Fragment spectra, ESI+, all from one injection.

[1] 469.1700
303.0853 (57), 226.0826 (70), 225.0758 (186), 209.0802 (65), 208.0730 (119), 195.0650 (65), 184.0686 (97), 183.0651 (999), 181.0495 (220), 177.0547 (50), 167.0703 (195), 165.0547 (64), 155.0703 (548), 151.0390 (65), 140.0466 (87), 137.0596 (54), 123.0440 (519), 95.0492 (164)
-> Main product ions: 225.0758 C11H13O5+, 183.0651 C9H11O4+, 181.0495 C9H9O4+, 167.0703 C9H11O3+, 155.0703 C8H11O3+, 123.0440 C7H7O2+. Ion C22H29O11+, likely [M+H]+ of C22H28O11; structure open. Estimated probability 0.94. It comes off at 1.9 min.
Candidates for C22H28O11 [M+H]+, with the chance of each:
  COc1cc(C(=O)C(CO)Oc2c(OC)cc(C(O)C(O)CO)cc2OC)cc(OC)c1O (in silico), p=0.13
  none of these, p=0.87

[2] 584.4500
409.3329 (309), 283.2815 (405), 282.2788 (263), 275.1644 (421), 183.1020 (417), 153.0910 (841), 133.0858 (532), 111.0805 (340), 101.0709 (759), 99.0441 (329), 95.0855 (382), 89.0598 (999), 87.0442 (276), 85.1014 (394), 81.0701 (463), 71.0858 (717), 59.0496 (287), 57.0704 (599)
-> Assigned ions: 153.0910 C9H13O2+, 81.0701 C6H9+, 71.0858 C5H11+, 57.0704 C4H9+. Ion formula C33H62NO7+; adduct and structure open. Estimated probability 0.94. It comes off at 5.5 min.

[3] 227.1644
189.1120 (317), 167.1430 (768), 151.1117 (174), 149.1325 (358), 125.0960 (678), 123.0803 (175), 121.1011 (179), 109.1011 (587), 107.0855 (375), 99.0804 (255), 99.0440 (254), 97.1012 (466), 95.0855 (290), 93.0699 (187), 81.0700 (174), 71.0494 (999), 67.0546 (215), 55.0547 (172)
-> Assigned ions: 167.1430 C11H19O+, 109.1011 C8H13+, 71.0494 C4H7O+. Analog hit: Jasmonic acid | CCC=CCC1C(=O)CCC1CC(=O)O | [M+H]+ | delta +16.0313 | +CH4. Formula C13H22O3, [M+H]+. The scaffold is a hypothesis. It comes off at 3.0 min.

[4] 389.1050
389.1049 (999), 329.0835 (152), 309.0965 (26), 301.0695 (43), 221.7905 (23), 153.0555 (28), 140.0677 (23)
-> Ion C14H22NaO11+, likely [M+Na]+ of C14H22O11; structure open. This ion alone may not settle the call. Estimated probability 0.90. It comes off at 1.3 min.

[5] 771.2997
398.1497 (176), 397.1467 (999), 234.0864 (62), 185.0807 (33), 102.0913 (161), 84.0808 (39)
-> Ion formula C34H52NaO18+; adduct and structure open. Estimated probability 0.96. It comes off at 1.7 min.

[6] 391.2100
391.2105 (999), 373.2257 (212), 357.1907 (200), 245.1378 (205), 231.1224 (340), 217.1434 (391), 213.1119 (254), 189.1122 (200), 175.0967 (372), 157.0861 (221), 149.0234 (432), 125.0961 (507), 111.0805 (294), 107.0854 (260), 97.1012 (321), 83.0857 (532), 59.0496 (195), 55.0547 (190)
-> Assigned ions: 217.1434 C11H21O4+, 149.0234 C8H5O3+, 83.0857 C6H11+. Ion formula C22H31O6+; adduct and structure open. Estimated probability 0.93. It comes off at 2.8 min.

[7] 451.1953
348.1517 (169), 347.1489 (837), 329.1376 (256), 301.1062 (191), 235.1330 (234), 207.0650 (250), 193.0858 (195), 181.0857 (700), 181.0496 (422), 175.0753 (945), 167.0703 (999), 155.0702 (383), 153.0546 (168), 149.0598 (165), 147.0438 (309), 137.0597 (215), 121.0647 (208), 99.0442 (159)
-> Assigned ions: 175.0753 C11H11O2+, 167.0703 C9H11O3+. Ion C23H31O9+, likely [M+H]+ of C23H30O9; structure open. Estimated probability 0.91. It comes off at 2.1 min.

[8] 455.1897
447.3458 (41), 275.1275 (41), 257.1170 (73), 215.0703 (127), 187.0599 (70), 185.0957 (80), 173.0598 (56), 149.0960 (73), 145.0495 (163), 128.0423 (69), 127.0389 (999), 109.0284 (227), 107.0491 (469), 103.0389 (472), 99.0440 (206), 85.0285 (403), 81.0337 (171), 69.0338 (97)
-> Assigned ions: 127.0389 C6H7O3+, 107.0491 C7H7O+, 103.0389 C4H7O3+. Ion formula C22H31O10+; adduct and structure open. Estimated probability 0.98. It comes off at 2.2 min.

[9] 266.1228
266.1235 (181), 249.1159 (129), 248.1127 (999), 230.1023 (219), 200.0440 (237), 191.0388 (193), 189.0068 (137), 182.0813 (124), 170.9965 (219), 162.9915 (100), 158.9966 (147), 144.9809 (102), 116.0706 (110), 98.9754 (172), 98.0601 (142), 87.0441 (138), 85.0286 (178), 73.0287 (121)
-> Fragments: 248.1127 C10H18NO6+, 230.1023 C10H16NO5+. Ion C10H20NO7+, likely [M+H]+ of C10H19NO7; structure open. Estimated probability 1.00. It comes off at 0.3 min.

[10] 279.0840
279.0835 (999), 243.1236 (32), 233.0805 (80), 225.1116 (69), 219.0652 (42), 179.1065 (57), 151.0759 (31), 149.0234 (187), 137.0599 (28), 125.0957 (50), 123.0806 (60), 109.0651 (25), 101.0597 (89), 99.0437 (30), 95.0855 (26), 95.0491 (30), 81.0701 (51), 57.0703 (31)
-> Main product ions: 219.0652 C12H11O4+, 151.0759 C9H11O2+, 149.0234 C8H5O3+, 101.0597 C5H9O2+, 81.0701 C6H9+, 57.0703 C4H9+. Ion C12H16NaO6+, likely [M+Na]+ of C12H16O6; structure open. Estimated probability 0.93. It comes off at 1.3 min.

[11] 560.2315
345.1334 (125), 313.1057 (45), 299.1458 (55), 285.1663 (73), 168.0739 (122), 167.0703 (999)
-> Ion C25H38NO13+, likely [M+NH4]+ of C25H34O13; structure open. Estimated probability 0.99. It comes off at 1.2 min.

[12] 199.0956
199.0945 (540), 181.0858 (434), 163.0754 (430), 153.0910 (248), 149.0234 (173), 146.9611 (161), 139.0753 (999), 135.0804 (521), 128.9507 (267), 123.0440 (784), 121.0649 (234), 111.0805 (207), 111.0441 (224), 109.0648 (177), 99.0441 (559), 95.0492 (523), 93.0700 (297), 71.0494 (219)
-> Unknown. It comes off at 0.8 min.

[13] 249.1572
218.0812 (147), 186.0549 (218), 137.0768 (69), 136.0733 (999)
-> Ion formula C12H22N2NaO2+; adduct and structure open. This ion alone may not settle the call. Estimated probability 0.94. It comes off at 1.1 min.

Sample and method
Source: Homo sapiens
Instrument: Q Exactive
Sample: material: arm skin swab; extract: ethanol-water (9:1); time: day 6; method: C18 reverse phase, positive ESI, Q Exactive
MassIVE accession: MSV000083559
